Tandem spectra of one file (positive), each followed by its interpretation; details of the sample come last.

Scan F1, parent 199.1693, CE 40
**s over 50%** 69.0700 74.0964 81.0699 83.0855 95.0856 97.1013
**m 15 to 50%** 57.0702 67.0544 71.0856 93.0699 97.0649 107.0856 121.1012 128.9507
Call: Ion formula C12H23O2+; adduct and structure open. Confidence 1.00. Elutes at 9.3 min.
Assigned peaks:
m/z 121.1012 C9H13+ (C3H10O2 lost)
m/z 107.0856 C8H11+ (C4H12O2 lost)
m/z 97.1013 C7H13+
m/z 97.0649 C6H9O+
m/z 95.0856 C7H11+
m/z 93.0699 C7H9+
m/z 83.0855 C6H11+
m/z 81.0699 C6H9+
m/z 71.0856 C5H11+
m/z 69.0700 C5H9+
m/z 67.0544 C5H7+
m/z 57.0702 C4H9+

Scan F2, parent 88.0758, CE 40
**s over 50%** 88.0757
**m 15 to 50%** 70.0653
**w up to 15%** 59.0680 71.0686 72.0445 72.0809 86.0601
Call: Ion formula C4H10NO+; adduct and structure open. Confidence 1.00. Elutes at 8.3 min.
Assigned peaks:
m/z 88.0757 C4H10NO+ precursor
m/z 70.0653 C4H8N+ (H2O lost)

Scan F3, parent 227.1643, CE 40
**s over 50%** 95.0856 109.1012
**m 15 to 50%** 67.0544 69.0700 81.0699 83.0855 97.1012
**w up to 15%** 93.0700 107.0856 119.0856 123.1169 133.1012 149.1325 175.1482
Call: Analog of FA 18:3;O; mass difference -68.0626, -C5H8. Likely C13H22O3, observed as [M+H]+. Treat the relationship as a lead only. Elutes at 8.8 min.
Assigned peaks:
m/z 149.1325 C11H17+ (C2H6O3 lost)
m/z 133.1012 C10H13+ (C3H10O3 lost)
m/z 123.1169 C9H15+
m/z 119.0856 C9H11+
m/z 109.1012 C8H13+
m/z 107.0856 C8H11+
m/z 97.1012 C7H13+
m/z 95.0856 C7H11+
m/z 93.0700 C7H9+
m/z 83.0855 C6H11+
m/z 81.0699 C6H9+
m/z 69.0700 C5H9+
m/z 67.0544 C5H7+

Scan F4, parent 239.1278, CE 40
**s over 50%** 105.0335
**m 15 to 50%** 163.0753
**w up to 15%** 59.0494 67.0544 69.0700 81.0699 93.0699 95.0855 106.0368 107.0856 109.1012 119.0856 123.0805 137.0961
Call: C13H19O4+; most likely C13H18O4 as [M+H]+. No structure assigned. Confidence 0.92. Elutes at 8.5 min.
Assigned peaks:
m/z 163.0753 C10H11O2+ (C3H8O2 lost)
m/z 109.1012 C8H13+
m/z 105.0335 C7H5O+
m/z 95.0855 C7H11+
m/z 81.0699 C6H9+
m/z 59.0494 C3H7O+
Chance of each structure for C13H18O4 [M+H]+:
2-[2-(2-methoxyethoxy)ethoxy]-1-phenylethanone, COCCOCCOCC(=O)c1ccccc1: 14%
1-(2-hydroxypropoxy)propan-2-yl benzoate, CC(O)COCC(C)OC(=O)c1ccccc1: 9%
other: 77%

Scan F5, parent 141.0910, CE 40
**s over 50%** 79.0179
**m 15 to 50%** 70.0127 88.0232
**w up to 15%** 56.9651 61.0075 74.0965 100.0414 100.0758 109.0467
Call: C8H13O2+; most likely C8H12O2 as [M+H]+. No structure assigned. Confidence 0.91. Elutes at 8.9 min.
Assigned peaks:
m/z 79.0179 C5H3O+ (C3H10O lost)
Chance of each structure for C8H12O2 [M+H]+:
2E,5-Hexadienyl acetate, C=CCC=CCOC(C)=O: 13%
other: 87%

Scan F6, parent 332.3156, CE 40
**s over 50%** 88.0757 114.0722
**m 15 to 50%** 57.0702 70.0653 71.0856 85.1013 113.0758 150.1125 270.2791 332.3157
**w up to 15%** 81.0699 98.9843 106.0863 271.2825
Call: Ion formula C19H42NO3+; adduct and structure open. Confidence 0.90. Elutes at 9.4 min.
Assigned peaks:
m/z 332.3157 C19H42NO3+ precursor
m/z 270.2791 C17H36NO+ (C2H6O2 lost)
m/z 150.1125 C6H16NO3+
m/z 85.1013 C6H13+
m/z 81.0699 C6H9+
m/z 71.0856 C5H11+
m/z 57.0702 C4H9+

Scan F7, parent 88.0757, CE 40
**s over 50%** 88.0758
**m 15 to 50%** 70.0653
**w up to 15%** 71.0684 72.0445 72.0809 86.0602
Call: Ion formula C4H10NO+; adduct and structure open. Confidence 1.00. Elutes at 9.1 min.
Assigned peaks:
m/z 88.0758 C4H10NO+ precursor
m/z 70.0653 C4H8N+ (H2O lost)

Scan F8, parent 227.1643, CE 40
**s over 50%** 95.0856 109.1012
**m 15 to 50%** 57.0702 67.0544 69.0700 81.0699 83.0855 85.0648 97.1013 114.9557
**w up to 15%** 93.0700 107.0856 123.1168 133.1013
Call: Ion formula C13H23O3+; adduct and structure open. Confidence 1.00. Elutes at 9.5 min.
Assigned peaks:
m/z 133.1013 C10H13+ (C3H10O3 lost)
m/z 123.1168 C9H15+
m/z 109.1012 C8H13+
m/z 107.0856 C8H11+
m/z 97.1013 C7H13+
m/z 95.0856 C7H11+
m/z 93.0700 C7H9+
m/z 85.0648 C5H9O+
m/z 83.0855 C6H11+
m/z 81.0699 C6H9+
m/z 69.0700 C5H9+
m/z 67.0544 C5H7+
m/z 57.0702 C4H9+

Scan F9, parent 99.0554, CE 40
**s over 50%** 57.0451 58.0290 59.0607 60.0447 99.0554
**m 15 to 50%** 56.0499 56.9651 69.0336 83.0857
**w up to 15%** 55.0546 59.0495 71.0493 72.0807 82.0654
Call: Ion formula C4H7N2O+; adduct and structure open. Confidence 0.97. Elutes at 8.5 min.
Assigned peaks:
m/z 99.0554 C4H7N2O+ precursor
m/z 60.0447 C2H6NO+ (C2HN lost)
m/z 58.0290 C2H4NO+ (C2H3N lost)
m/z 57.0451 C2H5N2+ (C2H2O lost)
m/z 56.0499 C3H6N+ (HNCO lost)

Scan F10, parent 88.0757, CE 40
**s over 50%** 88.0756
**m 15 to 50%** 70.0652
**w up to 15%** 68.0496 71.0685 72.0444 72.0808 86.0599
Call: Ion formula C4H10NO+; adduct and structure open. Confidence 1.00. Elutes at 9.4 min.
Assigned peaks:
m/z 88.0756 C4H10NO+ precursor
m/z 70.0652 C4H8N+ (H2O lost)

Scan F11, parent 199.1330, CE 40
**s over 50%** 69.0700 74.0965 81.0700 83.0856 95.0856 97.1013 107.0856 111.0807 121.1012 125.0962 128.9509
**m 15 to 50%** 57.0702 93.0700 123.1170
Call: Ion formula C11H19O3+; adduct and structure open. Confidence 0.99. Elutes at 8.8 min.
Assigned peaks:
m/z 125.0962 C8H13O+ (C3H6O2 lost)
m/z 123.1170 C9H15+ (C2H4O3 lost)
m/z 121.1012 C9H13+ (C2H6O3 lost)
m/z 111.0807 C7H11O+ (C4H8O2 lost)
m/z 107.0856 C8H11+ (C3H8O3 lost)
m/z 97.1013 C7H13+
m/z 95.0856 C7H11+
m/z 93.0700 C7H9+
m/z 83.0856 C6H11+
m/z 81.0700 C6H9+
m/z 69.0700 C5H9+
m/z 57.0702 C4H9+

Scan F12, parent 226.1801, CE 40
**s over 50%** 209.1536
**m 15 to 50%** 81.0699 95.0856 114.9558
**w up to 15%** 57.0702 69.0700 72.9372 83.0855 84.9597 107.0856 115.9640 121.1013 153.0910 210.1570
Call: Ion formula C13H24NO2+; adduct and structure open. Confidence 0.91. Elutes at 8.3 min.
Assigned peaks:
m/z 209.1536 C13H21O2+ (NH3 lost)
m/z 153.0910 C9H13O2+ (C4H11N lost)
m/z 121.1013 C9H13+
m/z 107.0856 C8H11+
m/z 95.0856 C7H11+
m/z 83.0855 C6H11+
m/z 81.0699 C6H9+
m/z 69.0700 C5H9+
m/z 57.0702 C4H9+

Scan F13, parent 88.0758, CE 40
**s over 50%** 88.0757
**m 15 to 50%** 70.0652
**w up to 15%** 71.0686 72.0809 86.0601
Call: C4H10NO+; most likely C4H9NO as [M+H]+. No structure assigned. Confidence 0.97. Elutes at 9.3 min.
Assigned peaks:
m/z 88.0757 C4H10NO+ precursor
m/z 70.0652 C4H8N+ (H2O lost)

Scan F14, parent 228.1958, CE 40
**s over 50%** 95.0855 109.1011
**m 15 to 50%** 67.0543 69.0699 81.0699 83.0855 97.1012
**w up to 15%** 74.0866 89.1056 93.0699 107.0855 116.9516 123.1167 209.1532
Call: Ion formula C13H26NO2+; adduct and structure open. Confidence 1.00. Elutes at 9.4 min.
Assigned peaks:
m/z 123.1167 C9H15+
m/z 109.1011 C8H13+
m/z 107.0855 C8H11+
m/z 97.1012 C7H13+
m/z 95.0855 C7H11+
m/z 93.0699 C7H9+
m/z 83.0855 C6H11+
m/z 81.0699 C6H9+
m/z 69.0699 C5H9+
m/z 67.0543 C5H7+

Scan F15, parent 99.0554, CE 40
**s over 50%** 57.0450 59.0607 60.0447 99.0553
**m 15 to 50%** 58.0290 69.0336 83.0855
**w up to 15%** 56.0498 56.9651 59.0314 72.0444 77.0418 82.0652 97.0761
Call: Ion formula C4H7N2O+; adduct and structure open. Confidence 0.97. Elutes at 9.5 min.
Assigned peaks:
m/z 99.0553 C4H7N2O+ precursor
m/z 72.0444 C3H6NO+ (HCN lost)
m/z 60.0447 C2H6NO+ (C2HN lost)
m/z 58.0290 C2H4NO+ (C2H3N lost)
m/z 57.0450 C2H5N2+ (C2H2O lost)
m/z 56.0498 C3H6N+ (HNCO lost)

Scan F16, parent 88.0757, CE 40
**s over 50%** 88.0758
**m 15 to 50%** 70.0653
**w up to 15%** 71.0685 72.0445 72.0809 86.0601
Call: Ion formula C4H10NO+; adduct and structure open. Confidence 1.00. Elutes at 8.9 min.
Assigned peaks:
m/z 88.0758 C4H10NO+ precursor
m/z 70.0653 C4H8N+ (H2O lost)

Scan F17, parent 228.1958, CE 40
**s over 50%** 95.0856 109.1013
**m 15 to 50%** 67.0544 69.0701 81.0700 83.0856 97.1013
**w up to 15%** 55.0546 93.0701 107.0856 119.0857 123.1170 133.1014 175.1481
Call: Ion formula C13H26NO2+; adduct and structure open. Class: Fatty Acyls. Confidence 1.00. Elutes at 9.1 min.
Assigned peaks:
m/z 175.1481 C13H19+ (2 H2O + NH3 lost)
m/z 133.1014 C10H13+ (C3H13NO2 lost)
m/z 123.1170 C9H15+
m/z 119.0857 C9H11+
m/z 109.1013 C8H13+
m/z 107.0856 C8H11+
m/z 97.1013 C7H13+
m/z 95.0856 C7H11+
m/z 93.0701 C7H9+
m/z 83.0856 C6H11+
m/z 81.0700 C6H9+
m/z 69.0701 C5H9+
m/z 67.0544 C5H7+
m/z 55.0546 C4H7+

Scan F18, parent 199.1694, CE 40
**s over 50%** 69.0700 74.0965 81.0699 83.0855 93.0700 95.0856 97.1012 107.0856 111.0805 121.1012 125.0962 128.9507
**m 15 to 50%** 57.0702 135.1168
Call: Ion formula C12H23O2+; adduct and structure open. Confidence 1.00. Elutes at 8.8 min.
Assigned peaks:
m/z 135.1168 C10H15+ (C2H8O2 lost)
m/z 125.0962 C8H13O+ (C4H10O lost)
m/z 121.1012 C9H13+ (C3H10O2 lost)
m/z 111.0805 C7H11O+ (C5H12O lost)
m/z 107.0856 C8H11+ (C4H12O2 lost)
m/z 97.1012 C7H13+
m/z 95.0856 C7H11+
m/z 93.0700 C7H9+
m/z 83.0855 C6H11+
m/z 81.0699 C6H9+
m/z 69.0700 C5H9+
m/z 57.0702 C4H9+

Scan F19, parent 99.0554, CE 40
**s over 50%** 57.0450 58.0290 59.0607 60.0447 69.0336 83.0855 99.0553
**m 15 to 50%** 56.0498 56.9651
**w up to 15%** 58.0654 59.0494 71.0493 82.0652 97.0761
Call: Ion formula C4H7N2O+; adduct and structure open. Confidence 0.97. Elutes at 8.8 min.
Assigned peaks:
m/z 99.0553 C4H7N2O+ precursor
m/z 60.0447 C2H6NO+ (C2HN lost)
m/z 58.0290 C2H4NO+ (C2H3N lost)
m/z 57.0450 C2H5N2+ (C2H2O lost)
m/z 56.0498 C3H6N+ (HNCO lost)

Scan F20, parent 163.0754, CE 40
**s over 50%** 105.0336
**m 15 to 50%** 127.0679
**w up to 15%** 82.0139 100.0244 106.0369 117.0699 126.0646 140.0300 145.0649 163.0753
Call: Ion formula C10H11O2+; adduct and structure open. Possibly formed in the source. Confidence 0.98. Elutes at 8.4 min.
Assigned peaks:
m/z 163.0753 C10H11O2+ precursor
m/z 145.0649 C10H9O+ (H2O lost)
m/z 105.0336 C7H5O+ (C3H6O lost)

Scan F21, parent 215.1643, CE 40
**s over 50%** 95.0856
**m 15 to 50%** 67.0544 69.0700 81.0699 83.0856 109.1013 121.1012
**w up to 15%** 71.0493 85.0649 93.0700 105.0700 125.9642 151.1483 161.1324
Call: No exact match. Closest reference: Dodecanedioic acid, O=C(O)CCCCCCCCCCC(=O)O ([M+H-H2O]+ 213.1485), shifted by +2.0157 (+H2). That gives C12H23O3+. Likely change: two more hydrogens (a reduced form). The scaffold is a hypothesis. Elutes at 9.0 min.
Assigned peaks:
m/z 161.1324 C12H17+ (3 H2O lost)
m/z 151.1483 C11H19+ (CH2O2 + H2O lost)
m/z 121.1012 C9H13+ (C3H10O3 lost)
m/z 109.1013 C8H13+
m/z 105.0700 C8H9+
m/z 95.0856 C7H11+
m/z 93.0700 C7H9+
m/z 85.0649 C5H9O+
m/z 83.0856 C6H11+
m/z 81.0699 C6H9+
m/z 71.0493 C4H7O+
m/z 69.0700 C5H9+
m/z 67.0544 C5H7+

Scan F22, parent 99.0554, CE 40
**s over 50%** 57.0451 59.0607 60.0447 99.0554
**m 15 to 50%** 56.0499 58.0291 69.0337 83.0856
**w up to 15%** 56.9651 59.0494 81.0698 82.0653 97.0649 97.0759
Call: Ion formula C4H7N2O+; adduct and structure open. Confidence 0.97. Elutes at 9.3 min.
Assigned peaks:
m/z 99.0554 C4H7N2O+ precursor
m/z 60.0447 C2H6NO+ (C2HN lost)
m/z 59.0494 C3H7O+ (CN2 lost)
m/z 58.0291 C2H4NO+ (C2H3N lost)
m/z 57.0451 C2H5N2+ (C2H2O lost)
m/z 56.0499 C3H6N+ (HNCO lost)

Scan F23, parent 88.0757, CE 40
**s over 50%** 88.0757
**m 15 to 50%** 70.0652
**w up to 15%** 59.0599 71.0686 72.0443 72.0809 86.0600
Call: Ion formula C4H10NO+; adduct and structure open. Confidence 1.00. Elutes at 8.7 min.
Assigned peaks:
m/z 88.0757 C4H10NO+ precursor
m/z 70.0652 C4H8N+ (H2O lost)

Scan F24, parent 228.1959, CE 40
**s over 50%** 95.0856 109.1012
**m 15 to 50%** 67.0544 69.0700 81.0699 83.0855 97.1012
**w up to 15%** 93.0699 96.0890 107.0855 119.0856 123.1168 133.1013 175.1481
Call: Ion formula C13H26NO2+; adduct and structure open. Class: Fatty Acyls. Confidence 1.00. Elutes at 9.3 min.
Assigned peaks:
m/z 175.1481 C13H19+ (2 H2O + NH3 lost)
m/z 133.1013 C10H13+ (C3H13NO2 lost)
m/z 123.1168 C9H15+
m/z 119.0856 C9H11+
m/z 109.1012 C8H13+
m/z 107.0855 C8H11+
m/z 97.1012 C7H13+
m/z 95.0856 C7H11+
m/z 93.0699 C7H9+
m/z 83.0855 C6H11+
m/z 81.0699 C6H9+
m/z 69.0700 C5H9+
m/z 67.0544 C5H7+

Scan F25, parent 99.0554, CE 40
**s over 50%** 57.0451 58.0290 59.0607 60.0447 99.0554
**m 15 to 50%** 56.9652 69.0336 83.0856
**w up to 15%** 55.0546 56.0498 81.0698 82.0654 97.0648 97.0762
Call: Ion formula C4H7N2O+; adduct and structure open. Confidence 0.97. Elutes at 9.0 min.
Assigned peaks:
m/z 99.0554 C4H7N2O+ precursor
m/z 60.0447 C2H6NO+ (C2HN lost)
m/z 58.0290 C2H4NO+ (C2H3N lost)
m/z 57.0451 C2H5N2+ (C2H2O lost)
m/z 56.0498 C3H6N+ (HNCO lost)

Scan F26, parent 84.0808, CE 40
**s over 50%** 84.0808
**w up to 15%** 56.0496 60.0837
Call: Ion formula C5H10N+; adduct and structure open. Confidence 1.00. Elutes at 8.7 min.
Assigned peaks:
m/z 84.0808 C5H10N+ precursor
m/z 56.0496 C3H6N+ (C2H4 lost)

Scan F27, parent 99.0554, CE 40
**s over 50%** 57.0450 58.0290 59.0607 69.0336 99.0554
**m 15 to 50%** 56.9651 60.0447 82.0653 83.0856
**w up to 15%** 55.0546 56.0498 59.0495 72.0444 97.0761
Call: Ion formula C4H7N2O+; adduct and structure open. Confidence 0.97. Elutes at 8.3 min.
Assigned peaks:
m/z 99.0554 C4H7N2O+ precursor
m/z 72.0444 C3H6NO+ (HCN lost)
m/z 60.0447 C2H6NO+ (C2HN lost)
m/z 58.0290 C2H4NO+ (C2H3N lost)
m/z 57.0450 C2H5N2+ (C2H2O lost)
m/z 56.0498 C3H6N+ (HNCO lost)

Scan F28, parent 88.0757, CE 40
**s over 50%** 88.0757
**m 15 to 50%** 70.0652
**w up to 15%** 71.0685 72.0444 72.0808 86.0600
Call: C4H10NO+; most likely C4H9NO as [M+H]+. No structure assigned. Confidence 0.97. Elutes at 8.5 min.
Assigned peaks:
m/z 88.0757 C4H10NO+ precursor
m/z 70.0652 C4H8N+ (H2O lost)

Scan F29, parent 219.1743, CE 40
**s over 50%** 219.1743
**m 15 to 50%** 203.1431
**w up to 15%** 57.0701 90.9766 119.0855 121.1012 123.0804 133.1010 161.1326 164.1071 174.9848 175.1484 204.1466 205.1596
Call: Ion formula C15H23O+; adduct and structure open. Confidence 1.00. Elutes at 8.6 min.
Assigned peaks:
m/z 219.1743 C15H23O+ precursor
m/z 205.1596 C14H21O+ (CH2 lost)
m/z 203.1431 C14H19O+ (CH4 lost)
m/z 175.1484 C13H19+ (C2H4O lost)
m/z 161.1326 C12H17+ (C3H6O lost)
m/z 133.1010 C10H13+ (C5H10O lost)
m/z 123.0804 C8H11O+ (C7H12 lost)
m/z 121.1012 C9H13+ (C6H10O lost)
m/z 119.0855 C9H11+
m/z 57.0701 C4H9+

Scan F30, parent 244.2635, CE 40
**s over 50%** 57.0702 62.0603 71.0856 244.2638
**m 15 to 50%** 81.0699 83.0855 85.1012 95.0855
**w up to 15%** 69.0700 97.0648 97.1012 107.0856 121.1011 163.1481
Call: C15H34NO+; most likely C15H33NO as [M+H]+. No structure assigned. Confidence 0.93. Elutes at 9.2 min.
Assigned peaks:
m/z 244.2638 C15H34NO+ precursor
m/z 97.1012 C7H13+
m/z 95.0855 C7H11+
m/z 85.1012 C6H13+
m/z 83.0855 C6H11+
m/z 81.0699 C6H9+
m/z 71.0856 C5H11+
m/z 69.0700 C5H9+
m/z 62.0603 C2H8NO+
m/z 57.0702 C4H9+
Chance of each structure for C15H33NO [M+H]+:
2-(tridecan-2-ylamino)ethanol, CCCCCCCCCCCC(C)NCCO: 22%
other: 78%

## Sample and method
Organism: Caenorhabditis elegans
Method: positive mode
Extract: Unfractionated
Treatment: heat shock
Title: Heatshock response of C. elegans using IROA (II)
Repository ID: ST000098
